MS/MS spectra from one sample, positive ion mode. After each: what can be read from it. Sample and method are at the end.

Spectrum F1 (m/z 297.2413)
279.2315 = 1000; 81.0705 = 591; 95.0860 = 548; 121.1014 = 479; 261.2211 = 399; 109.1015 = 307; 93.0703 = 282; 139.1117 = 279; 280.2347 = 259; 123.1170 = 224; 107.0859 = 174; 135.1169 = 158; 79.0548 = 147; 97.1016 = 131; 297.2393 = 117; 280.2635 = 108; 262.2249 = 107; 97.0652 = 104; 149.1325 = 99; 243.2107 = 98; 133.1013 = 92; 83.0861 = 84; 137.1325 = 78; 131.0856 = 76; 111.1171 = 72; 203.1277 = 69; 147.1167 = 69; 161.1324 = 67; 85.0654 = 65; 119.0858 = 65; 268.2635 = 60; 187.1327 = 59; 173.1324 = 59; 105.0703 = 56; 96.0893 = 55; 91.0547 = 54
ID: Composition C18H33O3+; not identified further. tR 296 s.
Assigned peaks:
  79.0548 C6H7+
  81.0705 C6H9+
  83.0861 C6H11+
  85.0654 C5H9O+
  91.0547 C7H7+
  93.0703 C7H9+
  95.0860 C7H11+
  97.0652 C6H9O+
  97.1016 C7H13+
  105.0703 C8H9+
  107.0859 C8H11+
  109.1015 C8H13+
  111.1171 C8H15+
  119.0858 C9H11+
  121.1014 C9H13+
  123.1170 C9H15+
  131.0856 C10H11+
  133.1013 C10H13+
  135.1169 C10H15+
  137.1325 C10H17+
  139.1117 C9H15O+
  147.1167 C11H15+
  149.1325 C11H17+
  161.1324 C12H17+
  187.1327 C10H19O3+
  243.2107 C18H27+ loss of 3 H2O
  261.2211 C18H29O+ loss of 2 H2O
  279.2315 C18H31O2+ loss of H2O

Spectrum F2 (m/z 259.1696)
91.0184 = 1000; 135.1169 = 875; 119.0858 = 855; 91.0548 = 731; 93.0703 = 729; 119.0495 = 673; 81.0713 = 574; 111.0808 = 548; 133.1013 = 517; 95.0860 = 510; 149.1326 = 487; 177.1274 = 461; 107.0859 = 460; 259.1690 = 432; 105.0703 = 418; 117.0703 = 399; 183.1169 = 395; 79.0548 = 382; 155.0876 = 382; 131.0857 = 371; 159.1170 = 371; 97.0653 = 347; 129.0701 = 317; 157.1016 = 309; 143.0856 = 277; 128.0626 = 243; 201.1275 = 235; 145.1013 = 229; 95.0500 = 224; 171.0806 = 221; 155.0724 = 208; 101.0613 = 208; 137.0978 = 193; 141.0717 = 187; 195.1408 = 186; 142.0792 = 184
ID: Composition C17H23O2+; not identified further. tR 298 s.
Assigned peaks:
  79.0548 C6H7+
  91.0548 C7H7+
  93.0703 C7H9+
  95.0500 C6H7O+
  95.0860 C7H11+
  97.0653 C6H9O+
  105.0703 C8H9+
  107.0859 C8H11+
  111.0808 C7H11O+
  117.0703 C9H9+
  119.0495 C8H7O+
  119.0858 C9H11+
  128.0626 C10H8+•
  129.0701 C10H9+
  131.0857 C10H11+
  133.1013 C10H13+
  135.1169 C10H15+
  143.0856 C11H11+
  145.1013 C11H13+
  149.1326 C11H17+
  157.1016 C12H13+
  159.1170 C12H15+
  171.0806 C12H11O+ loss of C5H12O
  177.1274 C12H17O+ loss of C5H6O
  183.1169 C14H15+ loss of C3H8O2
  201.1275 C14H17O+ loss of C3H6O
  259.1690 C17H23O2+ precursor

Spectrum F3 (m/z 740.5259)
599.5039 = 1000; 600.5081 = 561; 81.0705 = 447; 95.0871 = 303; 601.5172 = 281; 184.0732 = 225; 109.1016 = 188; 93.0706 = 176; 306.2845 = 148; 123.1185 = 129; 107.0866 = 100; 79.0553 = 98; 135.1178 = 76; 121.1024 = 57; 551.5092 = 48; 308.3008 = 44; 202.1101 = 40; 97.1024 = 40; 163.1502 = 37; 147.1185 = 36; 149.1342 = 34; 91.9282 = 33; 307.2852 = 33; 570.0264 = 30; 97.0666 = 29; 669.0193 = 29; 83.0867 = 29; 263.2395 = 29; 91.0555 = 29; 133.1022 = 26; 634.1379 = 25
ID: Composition C41H75NO8P+; not identified further. tR 290 s.
Assigned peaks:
  79.0553 C6H7+
  81.0705 C6H9+
  93.0706 C7H9+
  107.0866 C8H11+
  109.1016 C8H13+
  121.1024 C9H13+
  135.1178 C10H15+
  184.0732 C5H15NO4P+
  599.5039 C39H67O4+

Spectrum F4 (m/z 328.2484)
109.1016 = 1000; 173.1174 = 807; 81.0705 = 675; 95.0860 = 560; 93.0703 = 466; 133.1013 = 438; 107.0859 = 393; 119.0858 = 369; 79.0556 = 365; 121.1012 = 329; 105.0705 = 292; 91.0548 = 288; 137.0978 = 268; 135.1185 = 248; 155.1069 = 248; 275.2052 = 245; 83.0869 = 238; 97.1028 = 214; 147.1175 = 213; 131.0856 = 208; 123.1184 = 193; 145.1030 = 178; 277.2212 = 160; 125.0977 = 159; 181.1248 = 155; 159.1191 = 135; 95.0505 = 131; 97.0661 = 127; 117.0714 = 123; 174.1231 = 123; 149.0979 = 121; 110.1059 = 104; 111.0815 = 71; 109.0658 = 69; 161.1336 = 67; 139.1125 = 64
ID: C18H34NO4+; most likely C18H30O4 as [M+NH4]+. No structure assigned. tR 289 s.
Assigned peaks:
  81.0705 C6H9+
  91.0548 C7H7+
  93.0703 C7H9+
  95.0860 C7H11+
  105.0705 C8H9+
  107.0859 C8H11+
  109.0658 C7H9O+
  109.1016 C8H13+
  111.0815 C7H11O+
  119.0858 C9H11+
  121.1012 C9H13+
  131.0856 C10H11+
  133.1013 C10H13+
  139.1125 C9H15O+
  147.1175 C11H15+
  155.1069 C9H15O2+
  161.1336 C12H17+
  173.1174 C9H17O3+

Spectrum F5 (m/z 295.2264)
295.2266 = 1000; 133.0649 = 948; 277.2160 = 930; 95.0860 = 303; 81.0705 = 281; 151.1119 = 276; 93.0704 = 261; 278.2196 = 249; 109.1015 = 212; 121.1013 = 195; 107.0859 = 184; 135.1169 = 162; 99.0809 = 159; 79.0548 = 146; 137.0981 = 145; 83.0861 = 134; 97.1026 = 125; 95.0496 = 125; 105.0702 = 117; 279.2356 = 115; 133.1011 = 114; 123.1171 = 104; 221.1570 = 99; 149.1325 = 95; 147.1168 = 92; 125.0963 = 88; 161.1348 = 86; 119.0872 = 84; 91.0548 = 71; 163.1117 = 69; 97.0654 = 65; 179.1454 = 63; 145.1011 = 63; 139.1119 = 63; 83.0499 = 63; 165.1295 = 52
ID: C18H31O3+; most likely C18H30O3 as [M+H]+. No structure assigned. tR 290 s.
Assigned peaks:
  79.0548 C6H7+
  81.0705 C6H9+
  83.0499 C5H7O+
  83.0861 C6H11+
  91.0548 C7H7+
  93.0704 C7H9+
  95.0496 C6H7O+
  95.0860 C7H11+
  97.0654 C6H9O+
  99.0809 C6H11O+
  105.0702 C8H9+
  107.0859 C8H11+
  109.1015 C8H13+
  121.1013 C9H13+
  123.1171 C9H15+
  125.0963 C8H13O+
  133.0649 C9H9O+
  133.1011 C10H13+
  135.1169 C10H15+
  139.1119 C9H15O+
  145.1011 C11H13+
  147.1168 C11H15+
  149.1325 C11H17+
  151.1119 C10H15O+
  163.1117 C11H15O+
  277.2160 C18H29O2+ loss of H2O
  295.2266 C18H31O3+ precursor

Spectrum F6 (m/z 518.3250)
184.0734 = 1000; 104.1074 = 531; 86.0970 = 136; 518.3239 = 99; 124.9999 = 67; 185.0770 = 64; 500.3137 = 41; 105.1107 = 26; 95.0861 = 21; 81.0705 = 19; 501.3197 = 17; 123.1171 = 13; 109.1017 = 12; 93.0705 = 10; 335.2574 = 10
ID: Lipid: LPC 18:3 (C26H48NO7P, [M+H]+). tR 299 s.
Assigned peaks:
  86.0970 C5H12N+
  104.1074 C5H14NO+
  124.9999 C2H6O4P+
  184.0734 C5H15NO4P+
  500.3137 C26H47NO6P+ loss of H2O
  518.3239 C26H49NO7P+ precursor

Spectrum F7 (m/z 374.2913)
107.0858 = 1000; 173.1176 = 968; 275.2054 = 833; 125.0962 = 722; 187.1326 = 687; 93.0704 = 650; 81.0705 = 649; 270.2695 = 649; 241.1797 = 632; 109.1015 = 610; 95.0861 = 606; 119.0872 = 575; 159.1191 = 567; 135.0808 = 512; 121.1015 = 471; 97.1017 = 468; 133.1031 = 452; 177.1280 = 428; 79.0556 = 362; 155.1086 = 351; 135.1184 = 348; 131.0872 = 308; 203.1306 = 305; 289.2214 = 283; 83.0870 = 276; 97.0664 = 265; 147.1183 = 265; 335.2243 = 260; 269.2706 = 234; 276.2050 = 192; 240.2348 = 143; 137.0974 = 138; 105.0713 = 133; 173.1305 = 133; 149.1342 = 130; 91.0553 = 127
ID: Composition C20H40NO5+; not identified further. tR 293 s.
Assigned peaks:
  81.0705 C6H9+
  91.0553 C7H7+
  93.0704 C7H9+
  95.0861 C7H11+
  97.1017 C7H13+
  107.0858 C8H11+
  109.1015 C8H13+
  121.1015 C9H13+
  125.0962 C8H13O+
  135.0808 C9H11O+
  137.0974 C9H13O+
  173.1176 C9H17O3+
  177.1280 C12H17O+
  187.1326 C10H19O3+
  203.1306 C13H17NO+•
  241.1797 C14H25O3+

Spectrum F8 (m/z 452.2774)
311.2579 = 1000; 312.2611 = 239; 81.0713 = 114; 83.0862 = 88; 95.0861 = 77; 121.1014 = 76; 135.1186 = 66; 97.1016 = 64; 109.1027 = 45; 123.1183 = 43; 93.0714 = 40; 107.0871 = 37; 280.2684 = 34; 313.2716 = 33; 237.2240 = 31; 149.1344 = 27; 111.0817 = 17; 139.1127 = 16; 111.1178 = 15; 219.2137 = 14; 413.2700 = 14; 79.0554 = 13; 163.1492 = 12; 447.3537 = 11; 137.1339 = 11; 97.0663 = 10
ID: LPE 16:1, C21H42NO7P, [M+H]+; lysophosphatidylethanolamine by its class-specific fragments. tR 297 s.
Assigned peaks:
  83.0862 C6H11+
  95.0861 C7H11+
  97.1016 C7H13+
  121.1014 C9H13+
  311.2579 C19H35O3+

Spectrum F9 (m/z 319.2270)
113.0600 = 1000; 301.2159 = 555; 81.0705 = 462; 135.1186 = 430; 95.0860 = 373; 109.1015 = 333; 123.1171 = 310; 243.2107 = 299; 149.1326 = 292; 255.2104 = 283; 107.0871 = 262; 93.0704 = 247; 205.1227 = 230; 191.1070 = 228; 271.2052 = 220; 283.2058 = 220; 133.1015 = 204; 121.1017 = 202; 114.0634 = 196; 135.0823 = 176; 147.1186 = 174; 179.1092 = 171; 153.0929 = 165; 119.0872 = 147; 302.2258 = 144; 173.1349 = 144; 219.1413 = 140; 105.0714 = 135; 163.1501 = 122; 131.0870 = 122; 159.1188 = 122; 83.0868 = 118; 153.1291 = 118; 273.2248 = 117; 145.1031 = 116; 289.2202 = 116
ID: Composition C20H31O3+; not identified further. tR 273 s.
Assigned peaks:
  81.0705 C6H9+
  93.0704 C7H9+
  95.0860 C7H11+
  109.1015 C8H13+
  113.0600 C6H9O2+
  121.1017 C9H13+
  123.1171 C9H15+
  133.1015 C10H13+
  149.1326 C11H17+
  191.1070 C12H15O2+
  205.1227 C13H17O2+
  243.2107 C18H27+ loss of C2H4O3
  255.2104 C19H27+ loss of CH2O2 + H2O
  271.2052 C19H27O+ loss of CH4O2
  283.2058 C20H27O+ loss of 2 H2O
  301.2159 C20H29O2+ loss of H2O
  302.2258 C20H30O2+•

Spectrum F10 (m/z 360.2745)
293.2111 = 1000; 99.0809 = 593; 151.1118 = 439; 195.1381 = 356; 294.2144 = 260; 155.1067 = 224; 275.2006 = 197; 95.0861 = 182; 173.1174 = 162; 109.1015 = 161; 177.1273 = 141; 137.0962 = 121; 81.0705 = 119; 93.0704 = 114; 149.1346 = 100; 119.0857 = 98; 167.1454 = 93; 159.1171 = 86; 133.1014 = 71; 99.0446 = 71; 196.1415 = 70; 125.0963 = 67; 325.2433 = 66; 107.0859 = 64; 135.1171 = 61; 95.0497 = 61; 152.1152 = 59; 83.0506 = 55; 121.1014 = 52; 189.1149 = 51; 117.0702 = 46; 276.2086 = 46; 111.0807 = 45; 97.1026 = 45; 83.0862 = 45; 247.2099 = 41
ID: C19H38NO5+; most likely C19H34O5 as [M+NH4]+. No structure assigned. tR 284 s.
Assigned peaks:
  81.0705 C6H9+
  83.0862 C6H11+
  93.0704 C7H9+
  95.0497 C6H7O+
  95.0861 C7H11+
  99.0446 C5H7O2+
  99.0809 C6H11O+
  107.0859 C8H11+
  109.1015 C8H13+
  111.0807 C7H11O+
  117.0702 C9H9+
  119.0857 C9H11+
  121.1014 C9H13+
  125.0963 C8H13O+
  133.1014 C10H13+
  135.1171 C10H15+
  137.0962 C9H13O+
  151.1118 C10H15O+
  155.1067 C9H15O2+
  159.1171 C12H15+
  173.1174 C9H17O3+
  177.1273 C12H17O+
  195.1381 C12H19O2+
  275.2006 C18H27O2+ loss of CH11NO3
  293.2111 C18H29O3+ loss of CH9NO2

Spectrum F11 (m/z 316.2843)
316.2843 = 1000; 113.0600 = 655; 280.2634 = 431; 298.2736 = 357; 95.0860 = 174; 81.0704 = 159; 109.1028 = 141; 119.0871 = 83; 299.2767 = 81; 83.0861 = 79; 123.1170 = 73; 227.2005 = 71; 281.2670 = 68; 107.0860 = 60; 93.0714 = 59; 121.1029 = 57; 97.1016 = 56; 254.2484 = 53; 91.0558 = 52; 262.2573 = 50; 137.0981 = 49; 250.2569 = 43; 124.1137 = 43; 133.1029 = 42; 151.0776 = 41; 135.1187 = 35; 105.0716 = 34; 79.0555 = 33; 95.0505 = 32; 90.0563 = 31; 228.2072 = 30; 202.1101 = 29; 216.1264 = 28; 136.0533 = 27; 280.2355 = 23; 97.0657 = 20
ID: Composition C18H38NO3+; not identified further. tR 288 s.
Assigned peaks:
  81.0704 C6H9+
  83.0861 C6H11+
  95.0860 C7H11+
  97.1016 C7H13+
  107.0860 C8H11+
  113.0600 C6H9O2+
  123.1170 C9H15+
  227.2005 C14H27O2+ loss of C4H11NO
  254.2484 C16H32NO+ loss of C2H6O2
  280.2634 C18H34NO+ loss of 2 H2O
  298.2736 C18H36NO2+ loss of H2O
  316.2843 C18H38NO3+ precursor

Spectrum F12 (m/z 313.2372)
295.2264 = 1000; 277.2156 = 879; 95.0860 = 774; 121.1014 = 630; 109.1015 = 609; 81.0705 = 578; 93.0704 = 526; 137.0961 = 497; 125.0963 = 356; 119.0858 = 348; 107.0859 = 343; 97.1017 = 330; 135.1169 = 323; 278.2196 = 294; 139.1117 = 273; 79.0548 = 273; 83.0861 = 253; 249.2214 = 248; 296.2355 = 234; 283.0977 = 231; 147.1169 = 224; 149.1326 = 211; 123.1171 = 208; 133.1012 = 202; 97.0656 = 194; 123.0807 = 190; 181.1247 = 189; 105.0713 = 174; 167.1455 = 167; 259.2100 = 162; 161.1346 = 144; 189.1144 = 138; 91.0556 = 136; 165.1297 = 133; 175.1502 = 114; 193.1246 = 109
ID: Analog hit: FA 18:2;O3 | [M+H-H2O]+ | delta +2.0157 | +H2. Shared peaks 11, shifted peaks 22. Ion formula C18H33O4+. Treat the relationship as a lead only. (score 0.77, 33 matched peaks). tR 273 s.
Assigned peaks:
  79.0548 C6H7+
  81.0705 C6H9+
  83.0861 C6H11+
  93.0704 C7H9+
  95.0860 C7H11+
  97.0656 C6H9O+
  97.1017 C7H13+
  107.0859 C8H11+
  109.1015 C8H13+
  119.0858 C9H11+
  121.1014 C9H13+
  123.0807 C8H11O+
  123.1171 C9H15+
  125.0963 C8H13O+
  133.1012 C10H13+
  135.1169 C10H15+
  137.0961 C9H13O+
  139.1117 C9H15O+
  147.1169 C11H15+
  149.1326 C11H17+
  277.2156 C18H29O2+ loss of 2 H2O
  295.2264 C18H31O3+ loss of H2O

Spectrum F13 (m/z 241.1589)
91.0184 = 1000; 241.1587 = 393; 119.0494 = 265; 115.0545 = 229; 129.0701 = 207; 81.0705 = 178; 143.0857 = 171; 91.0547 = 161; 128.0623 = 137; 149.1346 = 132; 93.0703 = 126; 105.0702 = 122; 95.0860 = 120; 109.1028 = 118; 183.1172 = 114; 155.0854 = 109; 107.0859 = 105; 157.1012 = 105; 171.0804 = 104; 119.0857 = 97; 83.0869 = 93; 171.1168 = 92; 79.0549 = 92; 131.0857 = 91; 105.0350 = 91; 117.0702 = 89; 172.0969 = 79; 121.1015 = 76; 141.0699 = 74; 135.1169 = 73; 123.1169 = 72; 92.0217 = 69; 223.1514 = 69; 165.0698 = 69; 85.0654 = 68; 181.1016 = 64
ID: Composition C17H21O+; not identified further. tR 299 s.
Assigned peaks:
  79.0549 C6H7+
  81.0705 C6H9+
  85.0654 C5H9O+
  91.0547 C7H7+
  93.0703 C7H9+
  95.0860 C7H11+
  105.0702 C8H9+
  107.0859 C8H11+
  115.0545 C9H7+
  117.0702 C9H9+
  119.0494 C8H7O+
  119.0857 C9H11+
  121.1015 C9H13+
  123.1169 C9H15+
  128.0623 C10H8+•
  129.0701 C10H9+
  131.0857 C10H11+
  135.1169 C10H15+
  141.0699 C11H9+
  143.0857 C11H11+ loss of C6H10O
  155.0854 C12H11+ loss of C5H10O
  157.1012 C12H13+ loss of C5H8O
  171.0804 C12H11O+ loss of C5H10
  171.1168 C13H15+ loss of C4H6O
  181.1016 C14H13+ loss of C3H8O
  183.1172 C14H15+ loss of C3H6O
  241.1587 C17H21O+ precursor

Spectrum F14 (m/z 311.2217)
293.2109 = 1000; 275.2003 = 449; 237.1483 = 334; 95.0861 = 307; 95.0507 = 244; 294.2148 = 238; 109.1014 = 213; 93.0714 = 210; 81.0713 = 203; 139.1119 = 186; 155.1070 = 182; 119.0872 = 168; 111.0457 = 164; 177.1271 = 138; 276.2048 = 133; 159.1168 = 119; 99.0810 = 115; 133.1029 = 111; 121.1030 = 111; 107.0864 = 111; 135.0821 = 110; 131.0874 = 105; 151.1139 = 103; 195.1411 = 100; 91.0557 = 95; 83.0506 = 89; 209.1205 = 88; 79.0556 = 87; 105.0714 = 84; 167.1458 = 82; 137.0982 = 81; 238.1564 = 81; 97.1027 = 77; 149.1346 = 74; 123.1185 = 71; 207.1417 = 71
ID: Composition C18H31O4+; not identified further. tR 277 s.
Assigned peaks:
  95.0861 C7H11+
  99.0810 C6H11O+
  107.0864 C8H11+
  109.1014 C8H13+
  139.1119 C9H15O+
  155.1070 C9H15O2+
  159.1168 C12H15+
  177.1271 C12H17O+
  237.1483 C14H21O3+ loss of C4H10O
  275.2003 C18H27O2+ loss of 2 H2O
  293.2109 C18H29O3+ loss of H2O

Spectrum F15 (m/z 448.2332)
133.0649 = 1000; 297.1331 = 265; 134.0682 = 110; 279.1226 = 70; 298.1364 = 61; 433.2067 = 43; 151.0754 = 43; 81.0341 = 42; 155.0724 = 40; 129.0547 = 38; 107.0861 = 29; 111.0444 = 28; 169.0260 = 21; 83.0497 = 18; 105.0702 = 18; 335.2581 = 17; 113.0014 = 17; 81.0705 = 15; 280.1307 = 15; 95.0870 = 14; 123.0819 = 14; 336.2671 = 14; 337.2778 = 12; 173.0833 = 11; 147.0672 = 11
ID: C24H34NO7+; most likely C24H30O7 as [M+NH4]+. No structure assigned. Class: Benzene and substituted derivatives. tR 279 s.
Assigned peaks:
  81.0341 C5H5O+
  133.0649 C9H9O+
  151.0754 C9H11O2+
  279.1226 C15H19O5+
  297.1331 C15H21O6+

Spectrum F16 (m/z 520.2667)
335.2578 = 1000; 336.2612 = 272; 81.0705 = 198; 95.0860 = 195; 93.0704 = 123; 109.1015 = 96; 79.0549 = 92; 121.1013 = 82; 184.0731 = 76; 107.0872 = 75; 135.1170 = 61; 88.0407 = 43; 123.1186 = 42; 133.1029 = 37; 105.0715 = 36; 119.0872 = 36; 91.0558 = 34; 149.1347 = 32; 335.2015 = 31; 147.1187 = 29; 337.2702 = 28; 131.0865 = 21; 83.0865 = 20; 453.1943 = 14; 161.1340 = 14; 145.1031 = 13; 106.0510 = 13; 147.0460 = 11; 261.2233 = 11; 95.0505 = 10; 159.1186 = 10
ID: Composition C24H43NO9P+; not identified further. tR 289 s.
Assigned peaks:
  79.0549 C6H7+
  81.0705 C6H9+
  93.0704 C7H9+
  95.0860 C7H11+
  109.1015 C8H13+
  121.1013 C9H13+
  135.1170 C10H15+
  184.0731 C5H15NO4P+
  335.2578 C21H35O3+

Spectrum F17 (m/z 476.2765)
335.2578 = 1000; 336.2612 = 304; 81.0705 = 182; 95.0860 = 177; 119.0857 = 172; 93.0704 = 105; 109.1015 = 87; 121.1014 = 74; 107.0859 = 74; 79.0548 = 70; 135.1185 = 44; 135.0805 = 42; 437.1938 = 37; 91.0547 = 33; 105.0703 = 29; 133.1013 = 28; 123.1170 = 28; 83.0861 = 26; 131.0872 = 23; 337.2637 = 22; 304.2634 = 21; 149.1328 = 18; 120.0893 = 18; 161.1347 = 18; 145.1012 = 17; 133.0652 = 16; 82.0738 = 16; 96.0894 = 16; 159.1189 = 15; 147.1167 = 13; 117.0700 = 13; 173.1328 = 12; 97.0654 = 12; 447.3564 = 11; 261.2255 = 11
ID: [M+H]+ of LPE 18:3, C23H42NO7P (rule-based lipid annotation). tR 292 s.
Assigned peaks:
  79.0548 C6H7+
  81.0705 C6H9+
  93.0704 C7H9+
  95.0860 C7H11+
  107.0859 C8H11+
  109.1015 C8H13+
  119.0857 C9H11+
  121.1014 C9H13+
  135.0805 C9H11O+
  335.2578 C21H35O3+

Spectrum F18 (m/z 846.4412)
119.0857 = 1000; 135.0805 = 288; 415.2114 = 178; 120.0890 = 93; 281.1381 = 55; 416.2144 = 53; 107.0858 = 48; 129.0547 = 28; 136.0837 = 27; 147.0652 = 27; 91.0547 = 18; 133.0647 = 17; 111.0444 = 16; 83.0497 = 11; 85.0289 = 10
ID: Unassigned. tR 294 s.

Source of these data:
Sample origin: Zea mays
Instrument: Q-Exactive
Health: infected
Method: Q-Exactive LC-MS/MS
Project: 3D-Maize I
Repository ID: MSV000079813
